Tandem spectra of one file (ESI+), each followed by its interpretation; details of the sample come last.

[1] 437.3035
81.0700:30 (C6H9+) / 93.0699:21 (C7H9+) / 95.0855:42 (C7H11+) / 105.0698:22 (C8H9+) / 107.0855:29 (C8H11+) / 119.0855:39 (C9H11+) / 121.1011:27 / 133.1011:32 / 145.1011:34 (C11H13+) / 147.1168:26 (C11H15+) / 149.1325:22 (C11H17+) / 157.1011:21 (C12H13+) / 159.1169:100 (C12H15+) / 161.1325:35 (C12H17+) / 173.1323:35 (C13H17+) / 175.1481:52 (C13H19+) / 185.1325:29 (C14H17+) / 187.1480:70 (C14H19+) / 189.1636:24 (C14H21+) / 199.1481:21 (C15H19+) / 201.1636:31 (C15H21+) / 437.3031:60 (precursor)
Interpretation: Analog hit: enoxolone | CC1(C(=O)O)CCC2(C)CCC3(C)C(=CC(=O)C4C5(C)CCC(O)C(C)(C)C5CCC43C)C2C1 | [M+H-H2O]+ | delta -16.0313 | -CH4. That gives C29H41O3+. The scaffold is a hypothesis. RT = 254 s

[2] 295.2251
55.0547:25 (C4H7+) / 67.0546:59 (C5H7+) / 69.0701:24 (C5H9+) / 71.0858:42 (C5H11+) / 79.0544:30 (C6H7+) / 81.0701:61 (C6H9+) / 83.0856:34 (C6H11+) / 93.0698:44 (C7H9+) / 95.0855:46 (C7H11+) / 97.1011:29 (C7H13+ loss of C11H18O3) / 99.0805:43 (C6H11O+ loss of C12H20O2) / 107.0855:42 (C8H11+ loss of C10H20O3) / 109.1012:41 (C8H13+ loss of C10H18O3) / 119.0856:24 (C9H11+ loss of C9H20O3) / 121.1012:36 / 125.0960:30 (C8H13O+ loss of C10H18O2) / 133.1013:26 / 135.1167:36 (C10H15+ loss of C8H16O3) / 147.1167:24 (C11H15+ loss of C7H16O3) / 151.1118:32 (C10H15O+ loss of C8H16O2) / 277.2157:100 (C18H29O2+ loss of H2O) / 295.2259:56 (precursor)
Interpretation: The ion is C18H31O3+. Estimated probability 1.00. RT = 255 s

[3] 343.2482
67.0547:18 (C5H7+) / 69.0702:13 (C5H9+) / 81.0701:36 (C6H9+) / 93.0699:20 (C7H9+) / 95.0856:34 (C7H11+) / 107.0856:18 (C8H11+) / 109.1013:26 (C8H13+) / 121.1012:30 / 125.0962:14 (C8H13O+) / 131.0856:14 (C10H11+) / 133.1012:18 / 135.1168:18 (C10H15+) / 139.1119:13 (C9H15O+) / 147.1168:16 (C11H15+ loss of C8H20O5) / 153.0910:16 (C9H13O2+ loss of C10H22O3) / 167.1068:14 (C10H15O2+ loss of C9H20O3) / 240.2320:16 / 275.2002:70 (C18H27O2+ loss of CH8O3) / 276.2038:15 / 293.2107:100 (C18H29O3+ loss of CH6O2) / 294.2140:23 / 325.2379:13 (C19H33O4+ loss of H2O)
Interpretation: Ion C19H35O5+, likely [M+H]+ of C19H34O5; structure open. Estimated probability 0.89. RT = 259 s.
Possible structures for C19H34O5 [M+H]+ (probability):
  13-Hydroxy-9-methoxy-10-oxo-11-octadecenoic acid, CCCCCC(O)C=CC(=O)C(CCCCCCCC(=O)O)OC, p=0.09
  not listed, p=0.91

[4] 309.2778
57.0704:15 (C4H9+) / 67.0546:18 (C5H7+) / 69.0702:48 (C5H9+) / 71.0495:13 (C4H7O+) / 81.0701:62 (C6H9+) / 83.0857:41 (C6H11+) / 85.0649:15 (C5H9O+) / 93.0699:33 (C7H9+) / 95.0855:95 (C7H11+) / 97.1012:16 (C7H13+) / 105.0699:13 (C8H9+) / 107.0855:33 (C8H11+) / 109.1012:43 (C8H13+) / 111.0804:100 (C7H11O+ loss of C13H26O) / 121.1012:28 / 123.1168:37 (C9H15+ loss of C11H22O2) / 135.1167:17 (C10H15+ loss of C10H22O2) / 137.1325:13 (C10H17+ loss of C10H20O2) / 147.1168:14 (C11H15+ loss of C9H22O2) / 149.1325:30 (C11H17+ loss of C9H20O2) / 291.2672:15 (C20H35O+ loss of H2O) / 309.2788:16 (precursor)
Interpretation: The ion is C20H37O2+. Likely class: Fatty Acyls. Estimated probability 1.00. RT = 247 s

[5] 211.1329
55.0548:23 (C4H7+ loss of C8H12O3) / 67.0547:20 (C5H7+ loss of C7H12O3) / 79.0544:19 (C6H7+ loss of C6H12O3) / 81.0337:100 (C5H5O+ loss of C7H14O2) / 81.0700:38 (C6H9+ loss of C6H10O3) / 83.0493:26 (C5H7O+ loss of C7H12O2) / 83.0856:52 (C6H11+ loss of C6H8O3) / 91.0543:27 (C7H7+ loss of C5H12O3) / 95.0492:38 (C6H7O+ loss of C6H12O2) / 95.0854:25 (C7H11+ loss of C5H8O3) / 105.0699:22 (C8H9+ loss of C4H10O3) / 107.0854:19 (C8H11+ loss of C4H8O3) / 109.1011:26 (C8H13+ loss of C4H6O3) / 111.0802:20 (C7H11O+ loss of C5H8O2) / 119.0855:33 (C9H11+ loss of C3H8O3) / 133.1011:33 / 147.1168:31 (C11H15+ loss of CH2O2 + H2O) / 157.1011:26 (C12H13+ loss of 3 H2O) / 168.0770:54 / 175.1118:31 (C12H15O+ loss of 2 H2O) / 193.1222:64 (C12H17O2+ loss of H2O) / 211.1298:25
Interpretation: The ion is C12H19O3+. Estimated probability 1.00. RT = 248 s.
Possible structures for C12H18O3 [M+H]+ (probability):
  2-furan-octanoic acid, O=C(O)CCCCCCCc1ccco1, p=0.43
  not listed, p=0.57

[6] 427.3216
81.0700:27 (C6H9+) / 93.0699:18 (C7H9+) / 95.0855:37 (C7H11+) / 105.0698:20 (C8H9+) / 107.0855:39 (C8H11+) / 109.1012:19 (C8H13+) / 119.0855:24 (C9H11+) / 121.1011:28 / 133.1011:26 / 145.1012:20 (C11H13+) / 147.1168:26 (C11H15+) / 159.1169:25 (C12H15+) / 161.1325:29 (C12H17+) / 171.1169:27 (C13H15+) / 173.1325:24 (C13H17+) / 175.1481:24 (C13H19+) / 187.1481:21 (C14H19+) / 247.1691:19 (C16H23O2+ loss of C12H20O) / 261.1848:18 (C17H25O2+ loss of C11H18O) / 355.2632:100 (C24H35O2+ loss of C4H8O) / 356.2666:39 / 373.2736:35 (C24H37O3+ loss of C4H6)
Interpretation: The ion is C28H43O3+. Estimated probability 0.99. RT = 248 s

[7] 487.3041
81.0701:29 (C6H9+) / 95.0855:47 (C7H11+) / 105.0699:32 (C8H9+) / 107.0855:44 (C8H11+) / 119.0855:71 (C9H11+) / 121.1012:33 / 131.0856:31 (C10H11+) / 133.1011:60 / 145.1012:70 (C11H13+) / 147.1168:46 (C11H15+) / 157.1013:47 (C12H13+) / 159.1169:85 (C12H15+) / 161.1326:100 (C12H17+) / 171.1169:55 (C13H15+) / 173.1326:78 (C13H17+) / 185.1324:61 (C14H17+) / 187.1481:96 (C14H19+) / 199.1480:70 (C15H19+) / 201.1637:29 (C15H21+) / 233.1535:32 / 245.1535:39 / 423.2886:31 (C28H39O3+ loss of CH2O2 + H2O)
Interpretation: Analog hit: ilexgeninA | CC1CCC2(C(=O)O)CCC3(C)C(=CCC4C5(C)CCC(O)C(C)(C(=O)O)C5CCC43C)C2C1(C)O | [M+H]+ | delta -16.0313 | -CH4. Likely C29H42O6, observed as [M+H]+. The scaffold is a hypothesis. RT = 247 s

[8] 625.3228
55.0547:19 (C4H7+) / 83.0855:34 (C6H11+) / 126.0914:28 (C7H12NO+) / 180.1018:26 (C10H14NO2+) / 301.1532:24 (C17H21N2O3+) / 328.1645:16 (C18H22N3O3+) / 329.1726:50 / 346.1930:23 / 404.1972:16 (C24H26N3O3+) / 405.2032:15 (C21H29N2O6+) / 414.1779:25 (C22H26N2O6+•) / 422.2068:46 (C24H28N3O4+) / 464.2173:100 (C26H30N3O5+ loss of C7H15NO3) / 465.2207:34 / 482.2287:77 (C26H32N3O6+ loss of C7H13NO2) / 483.2321:28 / 500.2370:64 (C26H34N3O7+ loss of C7H11NO) / 501.2462:22 (C28H37O8+ loss of C5H8N4) / 589.2998:39 (C33H41N4O6+ loss of 2 H2O) / 590.3037:20 / 607.3141:22 (C33H43N4O7+ loss of H2O) / 625.3187:33 (precursor)
Interpretation: Ion C33H45N4O8+, likely [M+H]+ of C33H44N4O8; structure open. Likely class: Tetrapyrroles and derivatives. Estimated probability 0.97. RT = 249 s

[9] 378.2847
67.0546:12 (C5H7+) / 81.0700:23 (C6H9+) / 93.0698:12 (C7H9+) / 95.0855:20 (C7H11+) / 107.0855:12 (C8H11+) / 109.1011:17 (C8H13+) / 121.1011:19 / 133.1011:15 / 145.1012:10 (C11H13+) / 147.1168:12 (C11H15+) / 149.0961:13 (C10H13O+) / 153.0910:13 (C9H13O2+) / 167.1067:13 (C10H15O2+) / 257.1896:19 / 265.2155:10 (C17H29O2+ loss of C2H11NO4) / 275.2001:83 (C18H27O2+ loss of CH13NO4) / 276.2034:19 / 289.2155:13 (C19H29O2+ loss of H11NO4) / 293.2104:100 (C18H29O3+ loss of CH11NO3) / 294.2137:22 / 307.2260:27 (C19H31O3+ loss of H9NO3) / 325.2369:36 (C19H33O4+ loss of 2 H2O + NH3)
Interpretation: Ion C19H40NO6+, likely [M+NH4]+ of C19H36O6; structure open. Likely class: Fatty Acyls. Estimated probability 0.99. RT = 259 s

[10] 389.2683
81.0700:29 (C6H9+) / 93.0699:21 (C7H9+) / 95.0855:36 (C7H11+) / 105.0698:21 (C8H9+) / 107.0855:27 (C8H11+) / 109.1012:20 (C8H13+) / 119.0855:23 (C9H11+) / 121.1011:29 / 133.1011:24 / 135.1167:33 (C10H15+) / 145.1011:36 (C11H13+) / 147.1167:41 (C11H15+) / 157.1012:22 (C12H13+) / 159.1169:32 (C12H15+) / 161.1326:22 (C12H17+) / 177.1274:22 (C12H17O+) / 189.1272:27 (C13H17O+) / 335.2365:70 (C24H31O+ loss of 3 H2O) / 336.2397:20 / 353.2475:100 (C24H33O2+ loss of 2 H2O) / 354.2507:31 / 371.2576:49 (C24H35O3+ loss of H2O)
Interpretation: The ion is C24H37O4+. Likely class: Steroids and steroid derivatives. Estimated probability 1.00. RT = 251 s.
Possible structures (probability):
  CC(CCC(=O)O)C1CCC2C3C(=O)C(O)C4CC(O)CCC4(C)C3CCC12C as [M+H-H2O]+, p=0.30
  9(11),(5beta)-Cholenic acid-3alpha-ol-12-one, CC(CCC(=O)O)C1CCC2C3CCC4CC(O)CCC4(C)C3=CC(=O)C12C as [M+H]+, p=0.07
  3beta-Hydroxy-11-oxo-5beta-chol-8-en-24-oic Acid, CC(CCC(=O)O)C1CCC2C3=C(C(=O)CC21C)C1(C)CCC(O)CC1CC3 as [M+H]+, p=0.05
  3,6-Diketocholanic acid, CC(CCC(=O)O)C1CCC2C3CC(=O)C4CC(=O)CCC4(C)C3CCC12C as [M+H]+, p=0.04
  not listed, p=0.54

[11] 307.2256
67.0545:10 (C5H7+) / 69.0702:9 (C5H9+) / 79.0544:10 (C6H7+) / 81.0700:19 (C6H9+) / 91.0542:10 (C7H7+) / 93.0699:15 (C7H9+) / 95.0855:19 (C7H11+) / 105.0698:11 (C8H9+) / 107.0855:16 (C8H11+) / 109.1012:9 (C8H13+ loss of C11H18O3) / 111.0804:100 (C7H11O+ loss of C12H20O2) / 119.0856:13 (C9H11+ loss of C10H20O3) / 121.1012:12 / 133.1011:15 / 135.1167:10 (C10H15+ loss of C9H16O3) / 145.1011:11 (C11H13+ loss of C8H18O3) / 147.1167:11 (C11H15+ loss of C8H16O3) / 149.0961:11 (C10H13O+ loss of C9H18O2) / 159.1168:9 (C12H15+ loss of C7H16O3) / 275.2001:37 (C18H27O2+ loss of CH4O) / 276.2036:9 / 307.2257:17 (precursor)
Interpretation: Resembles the [M+H-2H2O]+ spectrum of FA 18:2;O3 (m/z 293.2111); the precursor differs by +CH2. That gives C19H31O3+. Reads as one more CH2 (methylated form or homolog). The link is tentative. Possibly an in-source product of scan 9. RT = 258 s

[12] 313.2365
67.0546:43 (C5H7+) / 69.0702:20 (C5H9+) / 71.0858:48 (C5H11+) / 81.0700:46 (C6H9+) / 83.0856:28 (C6H11+) / 93.0699:33 (C7H9+) / 95.0855:39 (C7H11+) / 97.1012:30 (C7H13+) / 99.0805:44 (C6H11O+) / 107.0855:37 (C8H11+) / 109.1012:49 (C8H13+) / 121.1012:29 / 125.0962:34 (C8H13O+ loss of C10H20O3) / 133.1013:23 / 135.1168:35 (C10H15+ loss of C8H18O4) / 141.1274:87 / 163.1118:21 (C11H15O+ loss of C7H18O3) / 169.1223:36 (C10H17O2+ loss of C8H16O2) / 189.1120:29 (C9H17O4+ loss of C9H16) / 277.2159:86 (C18H29O2+ loss of 2 H2O) / 295.2260:100 (C18H31O3+ loss of H2O) / 296.2295:20
Interpretation: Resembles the [M+H]+ spectrum of FA 18:2;O (m/z 297.2424); the precursor differs by +O. That gives C18H32O4 ([M+H]+). Most simply an extra oxygen (hydroxylated or oxidized form), position undetermined. Treat the relationship as a lead only. RT = 250 s

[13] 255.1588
57.0703:8 (C4H9+ loss of C10H14O4) / 95.0855:6 (C7H11+ loss of C7H12O4) / 107.0855:3 / 109.1011:16 (C8H13+ loss of C6H10O4) / 111.0803:2 / 125.0960:4 / 135.0803:4 (C9H11O+ loss of C5H12O3) / 137.0961:6 (C9H13O+ loss of C5H10O3) / 139.0753:12 (C8H11O2+ loss of C6H12O2) / 149.1325:10 (C11H17+ loss of C3H6O4) / 151.1121:2 / 151.1481:10 (C11H19+ loss of C3H4O4) / 153.0911:3 / 167.1429:7 (C11H19O+ loss of C3H4O3) / 175.1482:2 / 191.1429:4 / 193.1584:3 / 195.1378:100 (C12H19O2+ loss of C2H4O2) / 196.1411:15 / 224.1249:3 / 255.1583:9 (precursor)
Interpretation: Ion C14H23O4+, likely [M+H]+ of C14H22O4; structure open. Estimated probability 0.90. RT = 251 s

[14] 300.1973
67.0545:20 (C5H7+) / 69.0702:20 (C5H9+) / 79.0544:29 (C6H7+) / 81.0700:38 (C6H9+) / 83.0856:13 (C6H11+) / 93.0699:50 (C7H9+) / 95.0855:29 (C7H11+) / 107.0855:37 (C8H11+ loss of C8H19NO2S) / 109.1012:17 (C8H13+ loss of C8H17NO2S) / 121.1011:38 / 123.1167:17 (C9H15+ loss of C7H15NO2S) / 131.0854:14 (C10H11+ loss of C6H19NO2S) / 133.1011:12 / 135.0804:13 (C9H11O+ loss of C7H19NOS) / 139.0753:17 (C8H11O2+ loss of C8H19NS) / 145.1010:13 (C11H13+ loss of C5H17NO2S) / 161.1325:18 (C12H17+ loss of C4H13NO2S) / 163.1481:100 (C12H19+ loss of C4H11NO2S) / 164.1515:16 / 187.1481:16 (C14H19+ loss of C2H11NO2S) / 205.1587:14 (C14H21O+ loss of C2H9NOS) / 283.1719:39 (C16H27O2S+ loss of NH3)
Interpretation: The ion is C16H30NO2S+. Estimated probability 0.93. RT = 253 s

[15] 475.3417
81.0701:57 (C6H9+) / 93.0699:41 (C7H9+) / 95.0855:100 (C7H11+) / 105.0698:40 (C8H9+) / 107.0855:82 (C8H11+) / 109.1012:76 (C8H13+) / 119.0855:83 (C9H11+) / 121.1012:69 / 133.1011:72 / 135.1168:46 (C10H15+) / 145.1012:55 (C11H13+) / 147.1169:45 (C11H15+) / 159.1169:66 (C12H15+) / 161.1326:85 (C12H17+) / 173.1326:56 (C13H17+) / 175.1481:58 (C13H19+) / 187.1481:48 (C14H19+) / 201.1638:60 (C15H21+) / 205.1587:40 (C14H21O+) / 219.1745:54 (C15H23O+) / 439.3219:55 (C29H43O3+ loss of 2 H2O) / 457.3314:49 (C29H45O4+ loss of H2O)
Interpretation: The ion is C29H47O5+. Estimated probability 0.99. RT = 245 s

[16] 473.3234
95.0855:38 (C7H11+) / 107.0855:32 (C8H11+) / 109.1011:29 (C8H13+) / 119.0854:37 (C9H11+) / 121.1011:27 / 133.1010:27 / 135.1167:33 (C10H15+) / 145.1010:35 (C11H13+) / 147.1167:29 (C11H15+) / 149.0961:100 (C10H13O+) / 149.1324:25 (C11H17+) / 159.1168:31 (C12H15+) / 161.1324:31 (C12H17+) / 173.1324:42 (C13H17+) / 175.1480:32 (C13H19+) / 185.1323:48 (C14H17+) / 187.1479:50 (C14H19+) / 191.1429:34 (C13H19O+) / 199.1478:36 (C15H19+) / 217.1587:31 (C15H21O+) / 233.1535:25 (C15H21O2+) / 427.3206:27
Interpretation: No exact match. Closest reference: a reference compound, C=C(C)C1CCC2(C(=O)O)CCC3(C)C(CCC4C5(C)CCC(=O)C(C)(C)C5C(O)CC43C)C12 ([M+H]+ 471.3469), shifted by +1.9793 (+O -CH2). Likely C29H44O5, observed as [M+H]+. The scaffold is a hypothesis. RT = 253 s

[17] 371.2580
81.0700:26 (C6H9+) / 93.0699:22 (C7H9+) / 95.0855:30 (C7H11+) / 105.0699:17 (C8H9+) / 107.0856:24 (C8H11+) / 109.1012:18 (C8H13+) / 119.0855:18 (C9H11+) / 121.1012:20 / 133.1011:20 / 135.1168:24 (C10H15+) / 145.1011:25 (C11H13+) / 147.1168:27 (C11H15+) / 157.1012:22 (C12H13+) / 159.1169:36 (C12H15+) / 175.1118:17 (C12H15O+ loss of C12H20O2) / 177.1273:18 (C12H17O+ loss of C12H18O2) / 197.1325:16 (C15H17+ loss of C9H18O3) / 211.1483:17 (C16H19+ loss of C8H16O3) / 335.2368:46 (C24H31O+ loss of 2 H2O) / 353.2475:100 (C24H33O2+ loss of H2O) / 354.2507:30 / 371.2581:82 (precursor)
Interpretation: The ion is C24H35O3+. Likely class: Steroids and steroid derivatives. Possibly formed in the source. Estimated probability 1.00. RT = 256 s

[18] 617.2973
120.0808:35 (C8H10N+) / 146.0602:42 (C9H8NO+) / 164.0708:49 (C9H10NO2+) / 166.0864:29 (C9H12NO2+) / 180.1019:45 (C10H14NO2+) / 194.0812:9 (C10H12NO3+) / 237.1017:12 (C15H13N2O+) / 251.1178:25 (C16H15N2O+) / 253.1336:14 (C16H17N2O+) / 265.1332:89 (C17H17N2O+) / 266.1372:15 / 271.1435:12 (C16H19N2O2+) / 283.1439:11 (C17H19N2O2+) / 285.1593:39 (C17H21N2O2+) / 289.1540:10 (C16H21N2O3+) / 311.1383:94 (C18H19N2O3+) / 312.1424:23 / 335.1597:12 (C17H23N2O5+) / 347.1598:21 (C18H23N2O5+) / 430.2127:100 (C26H28N3O3+ loss of C8H13NO4) / 431.2157:30 / 599.2864:15 (C34H39N4O6+ loss of H2O)
Interpretation: Ion C34H41N4O7+, likely [M+H]+ of C34H40N4O7; structure open. Estimated probability 0.98. RT = 246 s.
Possible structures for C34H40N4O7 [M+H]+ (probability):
  C=CC1=C(C)C(Cc2[nH]c(C3c4[nH]c(Cc5[nH]c(C=O)c(C)c5CC)c(C)c4C(O)C3C(=O)O)c(CCC(=O)O)c2C)NC1=O (in silico), p=0.11
  not listed, p=0.89

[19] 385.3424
55.0548:4 (C4H7+) / 67.0546:6 (C5H7+) / 69.0702:4 (C5H9+) / 70.0654:4 (C4H8N+) / 72.0810:63 (C4H10N+) / 73.0650:5 (C4H9O+) / 81.0700:10 (C6H9+) / 93.0699:5 (C7H9+) / 95.0855:11 (C7H11+) / 98.0600:4 (C5H8NO+) / 107.0855:9 (C8H11+) / 109.1012:7 (C8H13+) / 121.1011:8 / 135.1167:7 (C10H15+) / 167.1067:11 (C10H15O2+) / 303.1948:4 / 332.2942:4 / 350.3054:80 (C22H40NO2+ loss of H2O + NH3) / 351.3087:22 / 367.3322:100 (C22H43N2O2+ loss of H2O) / 368.3363:28 / 385.3424:39 (precursor)
Interpretation: Ion C22H45N2O3+, likely [M+H]+ of C22H44N2O3; structure open. Estimated probability 0.98. RT = 255 s

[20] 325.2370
67.0546:29 (C5H7+) / 69.0702:22 (C5H9+) / 79.0544:21 (C6H7+) / 81.0700:57 (C6H9+) / 83.0856:21 (C6H11+) / 93.0699:34 (C7H9+) / 95.0855:46 (C7H11+) / 105.0699:22 (C8H9+) / 107.0855:36 (C8H11+) / 109.1012:32 (C8H13+) / 111.0804:100 (C7H11O+) / 119.0855:24 (C9H11+) / 121.1011:44 / 131.0855:22 (C10H11+ loss of C9H22O4) / 133.1011:30 / 145.1011:21 (C11H13+ loss of C8H20O4) / 147.1168:26 (C11H15+ loss of C8H18O4) / 149.0961:24 (C10H13O+ loss of C9H20O3) / 153.0910:21 / 257.1896:22 (C18H25O+ loss of CH8O3) / 275.2000:87 (C18H27O2+ loss of CH6O2) / 293.2105:45 (C18H29O3+ loss of CH4O)
Interpretation: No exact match. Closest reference: FA 18:2;O3 ([M+H-H2O]+ 311.2217), shifted by +14.0157 (+CH2). That gives C19H33O4+. Suggests one more CH2 (methylated form or homolog). The formula is firmer than the structure. RT = 259 s

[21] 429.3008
81.0700:71 (C6H9+) / 93.0698:57 (C7H9+) / 95.0855:100 (C7H11+) / 105.0699:53 (C8H9+) / 107.0854:69 (C8H11+) / 109.1011:68 (C8H13+) / 119.0855:58 (C9H11+) / 121.1011:64 / 133.1011:69 / 135.1167:53 (C10H15+) / 145.1011:71 (C11H13+) / 147.1167:71 (C11H15+) / 157.1011:41 (C12H13+) / 159.1168:98 (C12H15+) / 161.1325:69 (C12H17+) / 173.1323:61 (C13H17+) / 185.1324:49 (C14H17+) / 187.1481:42 (C14H19+) / 199.1482:38 (C15H19+) / 213.1639:37 (C16H21+) / 281.2260:48 (C21H29+ loss of C6H12O4) / 411.2866:85
Interpretation: The ion is C27H41O4+. Estimated probability 1.00. RT = 253 s

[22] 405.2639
67.0547:9 (C5H7+) / 69.0702:9 (C5H9+) / 81.0701:19 (C6H9+) / 93.0701:12 (C7H9+) / 95.0855:19 (C7H11+) / 107.0858:13 (C8H11+) / 109.1011:20 (C8H13+) / 111.0806:8 (C7H11O+) / 119.0856:11 (C9H11+) / 121.1010:14 / 125.0960:10 (C8H13O+) / 133.1008:11 / 135.1167:9 (C10H15+) / 137.0458:19 / 147.1168:8 (C11H15+) / 229.1426:10 (C12H21O4+ loss of C12H16O) / 351.2311:17 (C24H31O2+ loss of 3 H2O) / 369.2425:19 (C24H33O3+ loss of 2 H2O) / 371.2437:13 / 375.2508:9 / 387.2530:17 (C24H35O4+ loss of H2O) / 405.2635:100 (precursor)
Interpretation: The ion is C24H37O5+. Estimated probability 0.99. RT = 248 s

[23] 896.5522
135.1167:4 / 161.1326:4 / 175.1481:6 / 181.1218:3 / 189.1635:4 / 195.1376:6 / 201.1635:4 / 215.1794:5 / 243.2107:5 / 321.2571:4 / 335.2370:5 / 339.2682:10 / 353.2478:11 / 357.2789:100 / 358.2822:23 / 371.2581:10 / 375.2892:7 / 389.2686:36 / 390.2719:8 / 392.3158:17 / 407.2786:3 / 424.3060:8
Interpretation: No annotation. RT = 256 s

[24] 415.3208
81.0700:31 (C6H9+) / 95.0855:35 (C7H11+) / 97.1012:26 (C7H13+) / 105.0699:22 (C8H9+) / 107.0856:44 (C8H11+) / 109.1012:33 (C8H13+) / 119.0855:33 (C9H11+) / 121.1012:25 / 133.1011:35 / 135.1168:20 (C10H15+) / 145.1012:43 (C11H13+) / 147.1168:47 (C11H15+) / 159.1169:40 (C12H15+) / 161.1326:27 (C12H17+) / 173.1323:22 (C13H17+) / 199.1483:20 (C15H19+) / 213.1636:19 (C16H21+) / 289.2155:52 (C19H29O2+ loss of C8H14O) / 303.2310:19 (C20H31O2+ loss of C7H12O) / 397.3102:100 (C27H41O2+ loss of H2O) / 398.3136:33 / 415.3219:67 (precursor)
Interpretation: The ion is C27H43O3+. Likely class: Steroids and steroid derivatives. Estimated probability 1.00. RT = 247 s

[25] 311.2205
55.0547:22 (C4H7+) / 67.0546:32 (C5H7+) / 69.0702:24 (C5H9+) / 71.0858:31 (C5H11+) / 81.0701:43 (C6H9+) / 83.0857:27 (C6H11+) / 93.0699:29 (C7H9+) / 95.0855:69 (C7H11+) / 97.1012:22 (C7H13+) / 99.0804:35 (C6H11O+) / 107.0855:28 (C8H11+) / 109.1012:38 (C8H13+) / 111.0805:49 (C7H11O+) / 119.0855:26 (C9H11+ loss of C9H20O4) / 121.1011:25 / 125.0961:23 (C8H13O+ loss of C10H18O3) / 137.0961:23 (C9H13O+ loss of C9H18O3) / 139.1117:25 (C9H15O+ loss of C9H16O3) / 151.1118:34 (C10H15O+ loss of C8H16O3) / 163.1117:25 (C11H15O+ loss of C7H16O3) / 275.2002:52 (C18H27O2+ loss of 2 H2O) / 293.2105:100 (C18H29O3+ loss of H2O)
Interpretation: The ion is C18H31O4+. Estimated probability 1.00. RT = 246 s

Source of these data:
Source: Mus musculus
MS platform: Q Exactive
Preparation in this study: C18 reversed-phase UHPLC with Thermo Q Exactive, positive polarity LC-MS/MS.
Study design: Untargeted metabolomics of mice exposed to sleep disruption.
This injection: treatment: sleep disruption (group not specified); method: C18 reversed-phase UHPLC, positive mode, Q Exactive; strain: C57BL/6N
Data set: ONR MouseStudy
Keywords: Sleep disruption
